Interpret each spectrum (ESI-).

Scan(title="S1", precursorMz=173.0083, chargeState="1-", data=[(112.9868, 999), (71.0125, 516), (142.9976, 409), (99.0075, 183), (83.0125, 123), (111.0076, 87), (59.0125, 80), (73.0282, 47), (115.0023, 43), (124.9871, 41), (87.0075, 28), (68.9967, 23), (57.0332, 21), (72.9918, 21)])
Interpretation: Putatively Dehydroascorbic acid (C6H6O6, [M-H]-): O=C1OC(C(O)CO)C(=O)C1=O Stereochemistry is not determined. Class: Organoheterocyclic compounds > Lactones. Eluted at 402 s. CE 30.
Annotated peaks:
  57.0332 C3H5O-
  59.0125 C2H3O2- acetate or sugar cross-ring ion
  68.9967 C3HO2-
  71.0125 C3H3O2-
  72.9918 C2HO3-
  73.0282 C3H5O2- loss of C3O4
  83.0125 C4H3O2- loss of C2H2O4
  87.0075 C3H3O3- loss of C3H2O3
  99.0075 C4H3O3- loss of C2H2O3
  111.0076 C5H3O3- loss of CH2O3
  112.9868 C4HO4- from *C1OC(=O)C(=O)C1=O
  115.0023 C4H3O4- loss of C2H2O2
  142.9976 C5H3O5- loss of CH2O

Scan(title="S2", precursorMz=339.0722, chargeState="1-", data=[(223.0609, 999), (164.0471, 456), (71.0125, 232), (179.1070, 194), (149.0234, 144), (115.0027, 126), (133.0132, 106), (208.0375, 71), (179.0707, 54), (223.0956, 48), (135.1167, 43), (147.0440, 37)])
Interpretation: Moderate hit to Sinapoyl malate, C(=O)(O)CC(OC(=O)C=Cc1cc(OC)c(O)c(OC)c1)C(=O)O; C15H16O9 as [M-H]-. The formula is firmer than the structure. Belongs to Phenylpropanoids and polyketides / Cinnamic acids and derivatives. Eluted at 402 s. CE 30.
Annotated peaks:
  71.0125 C3H3O2-
  115.0027 C4H3O4-
  133.0132 C4H5O5-
  147.0440 C9H7O2-
  149.0234 C8H5O3-
  179.0707 C10H11O3-
  223.0609 C11H11O5-

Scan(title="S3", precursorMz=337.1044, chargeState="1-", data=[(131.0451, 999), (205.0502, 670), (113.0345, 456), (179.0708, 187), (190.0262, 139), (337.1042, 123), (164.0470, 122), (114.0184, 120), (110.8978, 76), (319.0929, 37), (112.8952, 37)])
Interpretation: Composition C15H17N2O7-; not identified further. Estimated probability 1.00. Eluted at 403 s. CE 30.
Annotated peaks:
  113.0345 C4H5N2O2-
  114.0184 C4H4NO3-
  131.0451 C4H7N2O3-
  179.0708 C10H11O3-
  205.0502 C11H9O4-
  337.1042 precursor

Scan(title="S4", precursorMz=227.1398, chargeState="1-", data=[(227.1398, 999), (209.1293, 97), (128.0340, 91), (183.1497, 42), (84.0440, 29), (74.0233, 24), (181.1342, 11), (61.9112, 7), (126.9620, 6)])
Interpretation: Composition C11H19N2O3-; not identified further. Likely class: Carboxylic acids and derivatives. Estimated probability 0.99. Eluted at 404 s. CE 30.
Annotated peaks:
  74.0233 C2H4NO2-
  84.0440 C4H6NO-
  128.0340 C5H6NO3- loss of C6H13N
  181.1342 C10H17N2O- loss of CH2O2
  183.1497 C10H19N2O- loss of CO2
  209.1293 C11H17N2O2- loss of H2O
  227.1398 precursor

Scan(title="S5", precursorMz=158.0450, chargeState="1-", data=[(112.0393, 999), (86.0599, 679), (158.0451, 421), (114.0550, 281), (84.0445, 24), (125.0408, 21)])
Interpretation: Composition C6H8NO4-; not identified further. Estimated probability 1.00. Eluted at 406 s. CE 30.
Annotated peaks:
  86.0599 C4H8NO- loss of C2O3
  112.0393 C5H6NO2- loss of CH2O2
  114.0550 C5H8NO2- loss of CO2
  158.0451 precursor

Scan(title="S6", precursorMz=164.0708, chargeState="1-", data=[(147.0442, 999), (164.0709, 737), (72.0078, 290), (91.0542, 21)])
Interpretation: Best structure, with high confidence: Phenylalanine, NC(Cc1ccccc1)C(=O)O (C9H11NO2, [M-H]-). Likely class: Carboxylic acids and derivatives. Estimated probability 0.97. Eluted at 408 s. CE 30.
Ranked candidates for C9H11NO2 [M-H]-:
  Phenylalanine, NC(Cc1ccccc1)C(=O)O, p=97%
  none of these, p=3%
Annotated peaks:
  72.0078 C2H2NO2- loss of C7H8
  147.0442 C9H7O2- loss of NH3
  164.0709 precursor

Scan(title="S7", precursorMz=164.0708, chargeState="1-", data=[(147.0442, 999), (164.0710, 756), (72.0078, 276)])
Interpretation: Best structure, with high confidence: Phenylalanine, NC(Cc1ccccc1)C(=O)O (C9H11NO2, [M-H]-). Likely class: Carboxylic acids and derivatives. Estimated probability 0.97. Eluted at 412 s. CE 30.
Ranked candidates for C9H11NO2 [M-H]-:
  Phenylalanine, NC(Cc1ccccc1)C(=O)O, p=97%
  none of these, p=3%
Annotated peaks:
  72.0078 C2H2NO2- loss of C7H8
  147.0442 C9H7O2- loss of NH3
  164.0710 precursor

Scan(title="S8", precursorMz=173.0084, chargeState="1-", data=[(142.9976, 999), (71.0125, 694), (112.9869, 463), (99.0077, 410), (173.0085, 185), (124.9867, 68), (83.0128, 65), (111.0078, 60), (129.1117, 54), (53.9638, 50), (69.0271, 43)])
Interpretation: C6H6O6, seen as [M-H]-. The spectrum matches Dehydroascorbic acid, O=C1OC(C(O)CO)C(=O)C1=O (MSI level 2). Stereochemistry is not determined. Class: Organoheterocyclic compounds / Lactones. Eluted at 420 s. CE 30.
Annotated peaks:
  71.0125 C3H3O2-
  83.0128 C4H3O2- loss of C2H2O4
  99.0077 C4H3O3- loss of C2H2O3
  111.0078 C5H3O3- loss of CH2O3
  112.9869 C4HO4- from *C1OC(=O)C(=O)C1=O
  142.9976 C5H3O5- loss of CH2O
  173.0085 precursor

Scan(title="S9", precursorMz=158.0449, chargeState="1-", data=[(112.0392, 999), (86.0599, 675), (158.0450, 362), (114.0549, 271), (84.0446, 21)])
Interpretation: Composition C6H8NO4-; not identified further. Estimated probability 1.00. Eluted at 420 s. CE 30.
Annotated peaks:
  86.0599 C4H8NO- loss of C2O3
  112.0392 C5H6NO2- loss of CH2O2
  114.0549 C5H8NO2- loss of CO2
  158.0450 precursor

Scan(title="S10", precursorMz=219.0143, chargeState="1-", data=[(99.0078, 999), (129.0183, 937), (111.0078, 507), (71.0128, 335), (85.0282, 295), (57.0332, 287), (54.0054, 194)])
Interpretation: Composition C7H7O8-; not identified further. Estimated probability 0.99. Eluted at 420 s. CE 30.
Annotated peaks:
  57.0332 C3H5O-
  71.0128 C3H3O2-
  85.0282 C4H5O2-
  99.0078 C4H3O3-
  111.0078 C5H3O3-
  129.0183 C5H5O4- loss of C2H2O4

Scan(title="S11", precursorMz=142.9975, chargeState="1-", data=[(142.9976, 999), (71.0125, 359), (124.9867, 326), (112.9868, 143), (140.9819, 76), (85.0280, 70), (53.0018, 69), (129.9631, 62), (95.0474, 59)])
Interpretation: Composition C5H3O5-; not identified further. Estimated probability 1.00. Eluted at 422 s. CE 30.
Annotated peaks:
  53.0018 C3HO- loss of C2H2O4
  71.0125 C3H3O2- loss of C2O3
  112.9868 C4HO4- loss of CH2O
  142.9976 precursor

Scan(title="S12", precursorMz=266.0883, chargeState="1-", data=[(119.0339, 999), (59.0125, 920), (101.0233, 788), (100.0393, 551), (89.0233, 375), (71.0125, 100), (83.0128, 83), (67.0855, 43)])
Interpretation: Putatively N-acetylglucosamine (C8H15NO6, [M+HCOO]-): CC(O)=NC1C(O)OC(CO)C(O)C1O The isomer N-Acetyl-D-Mannosamine (CC(O)=NC(C=O)C(O)C(O)C(O)CO) fits about as well. Compound class: Organic oxygen compounds > Organooxygen compounds. Eluted at 423 s. CE 30.
Annotated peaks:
  59.0125 C2H3O2-
  71.0125 C3H3O2-
  83.0128 C4H3O2-
  89.0233 C3H5O3-
  100.0393 C4H6NO2-
  101.0233 C4H5O3-
  119.0339 C4H7O4-

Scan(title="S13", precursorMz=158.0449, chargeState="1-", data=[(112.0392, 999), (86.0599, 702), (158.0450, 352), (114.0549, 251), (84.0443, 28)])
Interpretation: Composition C6H8NO4-; not identified further. Estimated probability 1.00. Eluted at 423 s. CE 30.
Annotated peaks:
  86.0599 C4H8NO- loss of C2O3
  112.0392 C5H6NO2- loss of CH2O2
  114.0549 C5H8NO2- loss of CO2
  158.0450 precursor

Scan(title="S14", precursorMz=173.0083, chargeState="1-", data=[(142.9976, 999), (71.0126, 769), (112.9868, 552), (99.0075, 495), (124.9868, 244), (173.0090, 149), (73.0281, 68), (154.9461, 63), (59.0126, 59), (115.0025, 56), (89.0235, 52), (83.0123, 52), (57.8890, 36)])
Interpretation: [M-H]- of Dehydroascorbic acid (C6H6O6); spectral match. O=C1C(=O)C(=O)OC1C(O)CO. Compound class: Lactones. Eluted at 423 s. CE 30.
Annotated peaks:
  59.0126 C2H3O2- acetate or sugar cross-ring ion
  71.0126 C3H3O2-
  73.0281 C3H5O2- loss of C3O4
  83.0123 C4H3O2- loss of C2H2O4
  99.0075 C4H3O3- loss of C2H2O3
  112.9868 C4HO4- from *C1OC(=O)C(=O)C1=O
  115.0025 C4H3O4- loss of C2H2O2
  142.9976 C5H3O5- loss of CH2O
  173.0090 precursor

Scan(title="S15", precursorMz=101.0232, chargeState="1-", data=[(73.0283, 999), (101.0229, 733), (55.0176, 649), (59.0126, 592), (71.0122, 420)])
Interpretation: Composition C4H5O3-; not identified further. Estimated probability 0.91. Eluted at 423 s. CE 30.
Annotated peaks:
  55.0176 C3H3O- loss of CH2O2
  59.0126 C2H3O2- loss of C2H2O
  71.0122 C3H3O2- loss of CH2O
  73.0283 C3H5O2- loss of CO
  101.0229 precursor

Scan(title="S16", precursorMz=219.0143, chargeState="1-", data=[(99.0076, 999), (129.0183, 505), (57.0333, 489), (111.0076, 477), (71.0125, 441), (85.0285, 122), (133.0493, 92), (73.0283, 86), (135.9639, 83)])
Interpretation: Composition C7H7O8-; not identified further. Estimated probability 0.99. Eluted at 424 s. CE 30.
Annotated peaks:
  57.0333 C3H5O-
  71.0125 C3H3O2-
  73.0283 C3H5O2-
  85.0285 C4H5O2-
  99.0076 C4H3O3-
  111.0076 C5H3O3-
  129.0183 C5H5O4- loss of C2H2O4

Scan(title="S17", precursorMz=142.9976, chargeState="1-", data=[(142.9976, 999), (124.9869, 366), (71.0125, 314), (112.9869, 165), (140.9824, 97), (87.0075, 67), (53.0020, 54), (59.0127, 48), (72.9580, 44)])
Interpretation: Composition C5H3O5-; not identified further. Estimated probability 1.00. Eluted at 426 s. CE 30.
Annotated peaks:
  53.0020 C3HO- loss of C2H2O4
  59.0127 C2H3O2- loss of C3O3
  71.0125 C3H3O2- loss of C2O3
  87.0075 C3H3O3- loss of C2O2
  112.9869 C4HO4- loss of CH2O
  142.9976 precursor

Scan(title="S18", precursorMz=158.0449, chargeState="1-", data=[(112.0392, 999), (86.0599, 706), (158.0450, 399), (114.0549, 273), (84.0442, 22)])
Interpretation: Composition C6H8NO4-; not identified further. Estimated probability 1.00. Eluted at 426 s. CE 30.
Annotated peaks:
  86.0599 C4H8NO- loss of C2O3
  112.0392 C5H6NO2- loss of CH2O2
  114.0549 C5H8NO2- loss of CO2
  158.0450 precursor

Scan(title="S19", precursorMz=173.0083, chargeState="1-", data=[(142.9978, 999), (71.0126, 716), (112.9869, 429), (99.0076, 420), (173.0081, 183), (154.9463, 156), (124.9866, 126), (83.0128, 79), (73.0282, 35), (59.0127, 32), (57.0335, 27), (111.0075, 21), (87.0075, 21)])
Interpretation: [M-H]- of Dehydroascorbic acid (C6H6O6); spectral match. C1(=O)C(=O)C(=O)OC1C(O)CO No standard was run, so an isomer is possible. (Organoheterocyclic compounds > Lactones). Eluted at 427 s. CE 30.
Annotated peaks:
  57.0335 C3H5O-
  59.0127 C2H3O2- acetate or sugar cross-ring ion
  71.0126 C3H3O2-
  73.0282 C3H5O2- loss of C3O4
  83.0128 C4H3O2- loss of C2H2O4
  87.0075 C3H3O3- loss of C3H2O3
  99.0076 C4H3O3- loss of C2H2O3
  111.0075 C5H3O3- loss of CH2O3
  112.9869 C4HO4- from *C1OC(=O)C(=O)C1=O
  142.9978 C5H3O5- loss of CH2O
  173.0081 precursor

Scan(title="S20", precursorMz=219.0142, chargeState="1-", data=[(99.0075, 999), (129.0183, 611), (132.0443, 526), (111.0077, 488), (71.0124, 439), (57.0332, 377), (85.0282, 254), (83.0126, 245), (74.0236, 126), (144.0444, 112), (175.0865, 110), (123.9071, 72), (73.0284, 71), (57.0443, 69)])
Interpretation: Composition C7H7O8-; not identified further. Estimated probability 0.99. Eluted at 427 s. CE 30.
Annotated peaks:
  57.0332 C3H5O-
  71.0124 C3H3O2-
  73.0284 C3H5O2-
  83.0126 C4H3O2-
  85.0282 C4H5O2-
  99.0075 C4H3O3-
  111.0077 C5H3O3-
  129.0183 C5H5O4- loss of C2H2O4

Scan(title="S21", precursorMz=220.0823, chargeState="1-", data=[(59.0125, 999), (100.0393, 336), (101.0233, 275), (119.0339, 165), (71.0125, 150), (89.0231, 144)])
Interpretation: N-acetylglucosamine, C8H15NO6, [M-H]-, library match (level 2). SMILES CC(O)=NC1C(O)OC(CO)C(O)C1O Could also be N-Acetyl-D-Mannosamine (CC(O)=NC(C=O)C(O)C(O)C(O)CO). Class: Organooxygen compounds. Eluted at 428 s. CE 30.
Annotated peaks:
  59.0125 C2H3O2-
  71.0125 C3H3O2-
  89.0231 C3H5O3-
  100.0393 C4H6NO2-
  101.0233 C4H5O3-
  119.0339 C4H7O4-

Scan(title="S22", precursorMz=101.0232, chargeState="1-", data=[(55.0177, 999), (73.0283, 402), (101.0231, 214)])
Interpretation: Composition C4H5O3-; not identified further. Estimated probability 0.91. Eluted at 429 s. CE 30.
Annotated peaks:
  55.0177 C3H3O- loss of CH2O2
  73.0283 C3H5O2- loss of CO
  101.0231 precursor

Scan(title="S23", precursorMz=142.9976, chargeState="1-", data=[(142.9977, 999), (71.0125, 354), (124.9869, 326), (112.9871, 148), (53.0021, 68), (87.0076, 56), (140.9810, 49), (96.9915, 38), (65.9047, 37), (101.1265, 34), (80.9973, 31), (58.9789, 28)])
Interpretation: Composition C5H3O5-; not identified further. Estimated probability 1.00. Eluted at 429 s. CE 30.
Annotated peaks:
  53.0021 C3HO- loss of C2H2O4
  71.0125 C3H3O2- loss of C2O3
  80.9973 C4HO2- loss of CH2O3
  87.0076 C3H3O3- loss of C2O2
  96.9915 C4HO3- loss of CH2O2
  112.9871 C4HO4- loss of CH2O
  142.9977 precursor

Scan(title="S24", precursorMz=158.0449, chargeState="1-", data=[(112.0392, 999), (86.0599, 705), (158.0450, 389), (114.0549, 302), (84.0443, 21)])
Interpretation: Composition C6H8NO4-; not identified further. Estimated probability 1.00. Eluted at 430 s. CE 30.
Annotated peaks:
  86.0599 C4H8NO- loss of C2O3
  112.0392 C5H6NO2- loss of CH2O2
  114.0549 C5H8NO2- loss of CO2
  158.0450 precursor

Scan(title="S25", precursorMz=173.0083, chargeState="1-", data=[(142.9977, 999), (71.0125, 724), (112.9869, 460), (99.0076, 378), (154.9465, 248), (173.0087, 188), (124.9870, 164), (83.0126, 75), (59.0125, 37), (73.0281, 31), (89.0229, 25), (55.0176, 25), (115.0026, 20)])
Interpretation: Putatively Dehydroascorbic acid (C6H6O6, [M-H]-): O=C1OC(C(O)CO)C(=O)C1=O. Belongs to Organoheterocyclic compounds > Lactones. Eluted at 430 s. CE 30.
Annotated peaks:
  55.0176 C3H3O-
  59.0125 C2H3O2- acetate or sugar cross-ring ion
  71.0125 C3H3O2-
  73.0281 C3H5O2- loss of C3O4
  83.0126 C4H3O2- loss of C2H2O4
  99.0076 C4H3O3- loss of C2H2O3
  112.9869 C4HO4- from *C1OC(=O)C(=O)C1=O
  115.0026 C4H3O4- loss of C2H2O2
  142.9977 C5H3O5- loss of CH2O
  173.0087 precursor

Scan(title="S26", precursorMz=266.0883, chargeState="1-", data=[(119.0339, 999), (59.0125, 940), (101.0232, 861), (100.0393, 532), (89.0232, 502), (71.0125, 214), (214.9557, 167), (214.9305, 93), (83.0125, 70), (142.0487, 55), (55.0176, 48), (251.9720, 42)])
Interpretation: [M+HCOO]-, C8H15NO6, CC(O)=NC1C(O)OC(CO)C(O)C1O, N-acetylglucosamine [level 2] Could also be N-Acetyl-D-Mannosamine (CC(O)=NC(C=O)C(O)C(O)C(O)CO). Belongs to Organic oxygen compounds > Organooxygen compounds. Eluted at 430 s. CE 30.
Annotated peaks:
  55.0176 C3H3O-
  59.0125 C2H3O2-
  71.0125 C3H3O2-
  83.0125 C4H3O2-
  89.0232 C3H5O3-
  100.0393 C4H6NO2-
  101.0232 C4H5O3-
  119.0339 C4H7O4-
  142.0487 C6H8NO3-

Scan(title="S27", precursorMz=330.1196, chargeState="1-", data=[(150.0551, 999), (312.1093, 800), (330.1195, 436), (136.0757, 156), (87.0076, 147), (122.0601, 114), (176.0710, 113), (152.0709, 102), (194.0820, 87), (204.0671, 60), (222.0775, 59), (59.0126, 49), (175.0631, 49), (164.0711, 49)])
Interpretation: C14H20NO8-; most likely C14H21NO8 as [M-H]-. No structure assigned. Likely class: Pyridines and derivatives. Estimated probability 1.00. Eluted at 430 s. CE 30.
Ranked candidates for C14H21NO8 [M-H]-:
  Pyridoxine + O-Hex, Cc1ncc(COC2OC(CO)C(O)C(O)C2O)c(CO)c1O, p=26%
  Cc1ncc(COC2(CO)OC(CO)C(O)C2O)c(CO)c1O, p=12%
  Cc1ncc(COCC2OC(O)C(O)C(O)C2O)c(CO)c1O, p=7%
  none of these, p=55%
Annotated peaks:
  59.0126 C2H3O2-
  87.0076 C3H3O3-
  122.0601 C7H8NO-
  136.0757 C8H10NO-
  150.0551 C8H8NO2-
  152.0709 C8H10NO2-
  164.0711 C9H10NO2-
  176.0710 C10H10NO2-
  194.0820 C10H12NO3-
  330.1195 precursor

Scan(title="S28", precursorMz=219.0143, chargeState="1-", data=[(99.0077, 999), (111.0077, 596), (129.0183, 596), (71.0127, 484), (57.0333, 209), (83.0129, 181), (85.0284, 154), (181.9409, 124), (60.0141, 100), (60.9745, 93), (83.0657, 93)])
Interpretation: Composition C7H7O8-; not identified further. Estimated probability 0.99. Eluted at 431 s. CE 30.
Annotated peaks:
  57.0333 C3H5O-
  71.0127 C3H3O2-
  83.0129 C4H3O2-
  85.0284 C4H5O2-
  99.0077 C4H3O3-
  111.0077 C5H3O3-
  129.0183 C5H5O4- loss of C2H2O4

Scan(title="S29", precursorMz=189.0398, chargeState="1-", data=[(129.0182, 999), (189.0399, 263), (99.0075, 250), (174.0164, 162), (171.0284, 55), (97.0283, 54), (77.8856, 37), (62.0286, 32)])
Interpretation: Composition C7H9O6-; not identified further. Estimated probability 1.00. Eluted at 432 s. CE 30.
Annotated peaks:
  97.0283 C5H5O2- loss of C2H4O4
  99.0075 C4H3O3- loss of C3H6O3
  129.0182 C5H5O4- loss of C2H4O2
  171.0284 C7H7O5- loss of H2O
  189.0399 precursor

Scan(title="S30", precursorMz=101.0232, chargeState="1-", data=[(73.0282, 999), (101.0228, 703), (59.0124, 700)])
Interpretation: Composition C4H5O3-; not identified further. Estimated probability 0.91. Eluted at 432 s. CE 30.
Annotated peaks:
  59.0124 C2H3O2- loss of C2H2O
  73.0282 C3H5O2- loss of CO
  101.0228 precursor

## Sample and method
Sample origin: Arabidopsis thaliana
MS platform: Thermo Q Exactive HF hybrid Orbitrap
Preparation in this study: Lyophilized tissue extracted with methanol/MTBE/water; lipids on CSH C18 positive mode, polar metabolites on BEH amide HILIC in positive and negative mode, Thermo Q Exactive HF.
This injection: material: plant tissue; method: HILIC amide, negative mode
Dataset: Arabidopsis Nit1 knockout metabolomics
Accession: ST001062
